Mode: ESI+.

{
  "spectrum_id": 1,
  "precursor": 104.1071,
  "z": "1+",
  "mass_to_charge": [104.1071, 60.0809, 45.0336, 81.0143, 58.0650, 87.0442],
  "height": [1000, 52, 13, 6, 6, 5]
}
The ion is C5H14NO+. Class: Organonitrogen compounds. Confidence 1.00. RT 44 s. CE 30.
Assigned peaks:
m/z 104.1071 precursor
m/z 60.0809 C3H10N+ (loss of C2H4O)
m/z 58.0650 C3H8N+ (loss of C2H6O)
m/z 45.0336 C2H5O+ (loss of C3H9N)

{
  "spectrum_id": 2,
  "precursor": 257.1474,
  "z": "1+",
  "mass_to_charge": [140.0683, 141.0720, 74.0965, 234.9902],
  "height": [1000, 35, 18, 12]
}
The ion is C10H22N2NaO4+. Another ion of the same compound would help confirm this. Confidence 0.95. RT 48 s. CE 30.
Assigned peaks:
m/z 140.0683 C5H11NNaO2+

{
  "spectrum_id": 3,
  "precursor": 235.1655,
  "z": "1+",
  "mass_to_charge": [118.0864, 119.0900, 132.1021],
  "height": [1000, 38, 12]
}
The ion is C10H23N2O4+. Confidence 0.97. RT 48 s. CE 30.
Assigned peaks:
m/z 118.0864 C5H12NO2+

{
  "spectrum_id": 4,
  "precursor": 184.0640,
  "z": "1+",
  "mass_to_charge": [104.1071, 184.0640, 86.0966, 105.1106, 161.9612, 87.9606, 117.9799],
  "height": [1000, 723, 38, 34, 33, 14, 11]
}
The ion is C5H14NO4S+. Class: Organic sulfuric acids and derivatives. Confidence 1.00. RT 49 s. CE 30.
Assigned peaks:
m/z 184.0640 precursor
m/z 104.1071 C5H14NO+ (loss of SO3)

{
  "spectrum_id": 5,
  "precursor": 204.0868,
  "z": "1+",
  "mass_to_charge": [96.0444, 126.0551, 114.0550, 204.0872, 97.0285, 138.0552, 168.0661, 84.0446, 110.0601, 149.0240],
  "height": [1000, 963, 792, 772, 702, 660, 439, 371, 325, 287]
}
The ion is C8H14NO5+. Class: Organooxygen compounds. Confidence 1.00. RT 49 s. CE 30.
Assigned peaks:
m/z 204.0872 precursor
m/z 168.0661 C8H10NO3+ (loss of 2 H2O)
m/z 138.0552 C7H8NO2+ (loss of CH6O3)
m/z 126.0551 C6H8NO2+ (loss of C2H6O3)
m/z 114.0550 C5H8NO2+ (loss of C3H6O3)
m/z 110.0601 C6H8NO+ (loss of C2H6O4)
m/z 97.0285 C5H5O2+
m/z 96.0444 C5H6NO+
m/z 84.0446 C4H6NO+

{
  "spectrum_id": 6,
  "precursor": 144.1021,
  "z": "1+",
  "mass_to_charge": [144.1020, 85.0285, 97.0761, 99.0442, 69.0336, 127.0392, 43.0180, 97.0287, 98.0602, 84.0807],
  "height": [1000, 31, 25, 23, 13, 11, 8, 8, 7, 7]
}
The ion is C7H14NO2+. Confidence 0.95. RT 50 s. CE 30.
Assigned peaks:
m/z 144.1020 precursor
m/z 99.0442 C5H7O2+ (loss of C2H7N)
m/z 98.0602 C5H8NO+ (loss of C2H6O)
m/z 85.0285 C4H5O2+ (loss of C3H9N)
m/z 84.0807 C5H10N+ (loss of C2H4O2)
m/z 69.0336 C4H5O+ (loss of C3H9NO)
m/z 43.0180 C2H3O+

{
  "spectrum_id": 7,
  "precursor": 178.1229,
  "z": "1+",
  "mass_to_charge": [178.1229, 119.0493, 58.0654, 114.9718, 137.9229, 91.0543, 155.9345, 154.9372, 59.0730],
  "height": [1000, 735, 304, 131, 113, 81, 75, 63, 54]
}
The ion is C11H16NO+. Confidence 1.00. RT 51 s. CE 30.
Chance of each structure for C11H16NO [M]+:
0.34 (3-formylphenyl)methyl-trimethylazanium, C[N+](C)(C)Cc1cccc(C=O)c1
0.27 (2-formylphenyl)methyl-trimethylazanium, C[N+](C)(C)Cc1ccccc1C=O
0.16 trimethyl(phenacyl)azanium, C[N+](C)(C)CC(=O)c1ccccc1
0.04 (4-formylphenyl)methyl-trimethylazanium, C[N+](C)(C)Cc1ccc(C=O)cc1
0.19 not listed
Assigned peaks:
m/z 178.1229 precursor
m/z 119.0493 C8H7O+ (loss of C3H9N)
m/z 91.0543 C7H7+ (loss of C4H9NO)
m/z 58.0654 C3H8N+

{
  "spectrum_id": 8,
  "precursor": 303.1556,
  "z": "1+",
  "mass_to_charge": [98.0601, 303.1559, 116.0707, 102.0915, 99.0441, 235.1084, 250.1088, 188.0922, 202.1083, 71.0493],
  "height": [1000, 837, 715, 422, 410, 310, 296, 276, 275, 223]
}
The ion is C13H23N2O6+. Class: Carboxylic acids and derivatives. Confidence 0.99. RT 51 s. CE 30.
Assigned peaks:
m/z 303.1559 precursor
m/z 235.1084 C12H15N2O3+ (loss of CH8O3)
m/z 202.1083 C9H16NO4+
m/z 188.0922 C8H14NO4+
m/z 116.0707 C5H10NO2+
m/z 102.0915 C5H12NO+
m/z 99.0441 C5H7O2+
m/z 98.0601 C5H8NO+
m/z 71.0493 C4H7O+

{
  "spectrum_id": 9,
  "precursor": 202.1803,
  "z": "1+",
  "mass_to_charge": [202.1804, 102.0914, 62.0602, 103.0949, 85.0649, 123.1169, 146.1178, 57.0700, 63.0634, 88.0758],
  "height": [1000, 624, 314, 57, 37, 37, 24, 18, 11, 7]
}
C11H23NO2, seen as [M+H]+. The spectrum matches 4-Hydroxy-1-(2-hydroxyethyl)-2,2,6,6-tetramethylpiperidine, CC1(C)CC(O)CC(C)(C)N1CCO (MSI level 2). RT 52 s. CE 30.
Assigned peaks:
m/z 202.1804 precursor
m/z 146.1178 C7H16NO2+ (loss of C4H8)
m/z 123.1169 C9H15+ (loss of C2H9NO2)
m/z 102.0914 C5H12NO+
m/z 88.0758 C4H10NO+
m/z 85.0649 C5H9O+
m/z 62.0602 C2H8NO+

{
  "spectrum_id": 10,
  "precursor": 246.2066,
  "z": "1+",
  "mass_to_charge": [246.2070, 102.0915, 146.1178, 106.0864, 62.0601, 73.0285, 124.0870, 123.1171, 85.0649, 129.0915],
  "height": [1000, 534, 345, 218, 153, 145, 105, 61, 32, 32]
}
The ion is C13H28NO3+. Confidence 1.00. RT 52 s. CE 30.
Assigned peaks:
m/z 246.2070 precursor
m/z 146.1178 C7H16NO2+
m/z 129.0915 C7H13O2+
m/z 123.1171 C9H15+
m/z 106.0864 C4H12NO2+
m/z 102.0915 C5H12NO+
m/z 85.0649 C5H9O+
m/z 73.0285 C3H5O2+
m/z 62.0601 C2H8NO+

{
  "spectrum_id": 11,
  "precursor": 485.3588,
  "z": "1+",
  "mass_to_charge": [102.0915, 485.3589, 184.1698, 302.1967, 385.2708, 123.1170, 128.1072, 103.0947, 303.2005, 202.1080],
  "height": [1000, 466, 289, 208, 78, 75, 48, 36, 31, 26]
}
The ion is C26H49N2O6+. Class: Piperidines. Confidence 0.99. RT 52 s. CE 30.
Assigned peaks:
m/z 485.3589 precursor
m/z 385.2708 C20H37N2O5+
m/z 302.1967 C15H28NO5+
m/z 184.1698 C11H22NO+
m/z 128.1072 C7H14NO+
m/z 123.1170 C9H15+
m/z 102.0915 C5H12NO+

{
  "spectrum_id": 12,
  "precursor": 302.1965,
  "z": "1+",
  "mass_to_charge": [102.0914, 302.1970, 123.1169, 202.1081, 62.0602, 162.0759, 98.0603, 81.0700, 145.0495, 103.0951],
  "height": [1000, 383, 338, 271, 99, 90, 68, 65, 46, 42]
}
The ion is C15H28NO5+. Confidence 1.00. RT 53 s. CE 30.
Assigned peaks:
m/z 302.1970 precursor
m/z 202.1081 C9H16NO4+
m/z 162.0759 C6H12NO4+
m/z 145.0495 C6H9O4+
m/z 123.1169 C9H15+
m/z 102.0914 C5H12NO+
m/z 98.0603 C5H8NO+
m/z 81.0700 C6H9+
m/z 62.0602 C2H8NO+

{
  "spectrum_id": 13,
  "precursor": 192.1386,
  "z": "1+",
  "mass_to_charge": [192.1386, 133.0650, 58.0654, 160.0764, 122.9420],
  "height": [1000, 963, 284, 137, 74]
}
The ion is C12H18NO+. Confidence 0.98. RT 55 s. CE 30.
Assigned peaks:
m/z 192.1386 precursor
m/z 133.0650 C9H9O+ (loss of C3H9N)
m/z 58.0654 C3H8N+

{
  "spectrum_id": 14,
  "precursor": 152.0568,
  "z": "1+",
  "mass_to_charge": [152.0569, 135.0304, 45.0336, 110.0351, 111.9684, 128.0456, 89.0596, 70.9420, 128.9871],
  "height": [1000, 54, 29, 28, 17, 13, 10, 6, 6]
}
The ion is C5H6N5O+. Confidence 1.00. RT 67 s. CE 30.
Assigned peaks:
m/z 152.0569 precursor
m/z 135.0304 C5H3N4O+ (loss of NH3)
m/z 110.0351 C4H4N3O+ (loss of CH2N2)

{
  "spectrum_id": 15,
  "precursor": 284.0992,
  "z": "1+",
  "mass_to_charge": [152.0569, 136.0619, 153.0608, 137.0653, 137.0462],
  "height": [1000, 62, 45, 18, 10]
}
Ion C10H14N5O5+, likely [M+H]+ of C10H13N5O5; structure open. Confidence 0.96. RT 68 s. CE 30.
Chance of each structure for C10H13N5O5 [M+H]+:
0.13 Guanosine, Nc1nc2c(ncn2C2OC(CO)C(O)C2O)c(=O)[nH]1
0.05 Nc1c2ncn(C3OC(CO)C(O)C3O)c2nc[n+]1[O-]
0.82 not listed
Assigned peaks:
m/z 152.0569 C5H6N5O+
m/z 136.0619 C5H6N5+

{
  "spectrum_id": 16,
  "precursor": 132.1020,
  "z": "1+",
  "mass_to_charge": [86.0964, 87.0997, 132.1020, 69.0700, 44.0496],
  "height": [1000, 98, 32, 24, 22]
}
Ion C6H14NO2+, likely [M+H]+ of C6H13NO2; structure open. Class: Carboxylic acids and derivatives. Confidence 0.99. RT 68 s. CE 30.
Chance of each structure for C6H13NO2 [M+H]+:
0.28 Leucine, CC(C)CC(N)C(=O)O
0.08 Isoleucine, CCC(C)C(N)C(=O)O
0.64 not listed
Assigned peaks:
m/z 132.1020 precursor
m/z 86.0964 C5H12N+ (loss of CH2O2)

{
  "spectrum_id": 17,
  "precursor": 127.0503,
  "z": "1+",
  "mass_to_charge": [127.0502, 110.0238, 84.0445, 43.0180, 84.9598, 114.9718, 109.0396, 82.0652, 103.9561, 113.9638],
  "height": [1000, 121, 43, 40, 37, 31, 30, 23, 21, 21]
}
The ion is C5H7N2O2+. Confidence 1.00. RT 69 s. CE 30.
Chance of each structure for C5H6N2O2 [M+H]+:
0.25 6-methyl-1H-pyrimidine-2,4-dione, Cc1cc(=O)[nH]c(=O)[nH]1
0.08 Thymine, Cc1cnc(O)nc1O
0.67 not listed
Assigned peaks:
m/z 127.0502 precursor
m/z 110.0238 C5H4NO2+ (loss of NH3)
m/z 109.0396 C5H5N2O+ (loss of H2O)
m/z 84.0445 C4H6NO+ (loss of HNCO)
m/z 43.0180 C2H3O+ (loss of C3H4N2O)

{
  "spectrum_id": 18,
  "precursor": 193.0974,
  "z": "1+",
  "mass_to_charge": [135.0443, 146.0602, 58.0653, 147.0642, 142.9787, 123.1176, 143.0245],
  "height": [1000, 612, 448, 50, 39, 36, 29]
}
Best ion formula, uncertain: C10H13N2O2+. Confidence 0.86. RT 69 s. CE 30.
Assigned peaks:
m/z 146.0602 C9H8NO+ (loss of CH5NO)
m/z 135.0443 C8H7O2+ (loss of C2H6N2)
m/z 58.0653 C3H8N+

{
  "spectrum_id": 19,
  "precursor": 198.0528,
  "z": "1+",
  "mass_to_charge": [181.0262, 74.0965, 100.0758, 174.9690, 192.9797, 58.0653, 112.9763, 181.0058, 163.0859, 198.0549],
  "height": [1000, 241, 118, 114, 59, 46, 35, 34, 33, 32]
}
The ion is C5H13NO5P+. Confidence 0.97. RT 71 s. CE 30.
Assigned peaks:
m/z 198.0549 precursor
m/z 181.0262 C5H10O5P+ (loss of NH3)
m/z 100.0758 C5H10NO+ (loss of H3PO4)
m/z 74.0965 C4H12N+
m/z 58.0653 C3H8N+

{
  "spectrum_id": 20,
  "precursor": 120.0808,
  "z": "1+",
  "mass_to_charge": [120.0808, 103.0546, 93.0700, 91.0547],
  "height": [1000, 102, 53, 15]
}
The ion is C8H10N+. Possibly formed in the source. Confidence 1.00. RT 76 s. CE 30.
Assigned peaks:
m/z 120.0808 precursor
m/z 103.0546 C8H7+ (loss of NH3)
m/z 93.0700 C7H9+ (loss of HCN)
m/z 91.0547 C7H7+ (loss of CH3N)

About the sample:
Instrument: Thermo Orbitrap Exploris 120
Material: sterilized milk culture
Group: thermophile
Treatment: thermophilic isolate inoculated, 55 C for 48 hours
Method: positive ion mode
Strain: isolate CR2
This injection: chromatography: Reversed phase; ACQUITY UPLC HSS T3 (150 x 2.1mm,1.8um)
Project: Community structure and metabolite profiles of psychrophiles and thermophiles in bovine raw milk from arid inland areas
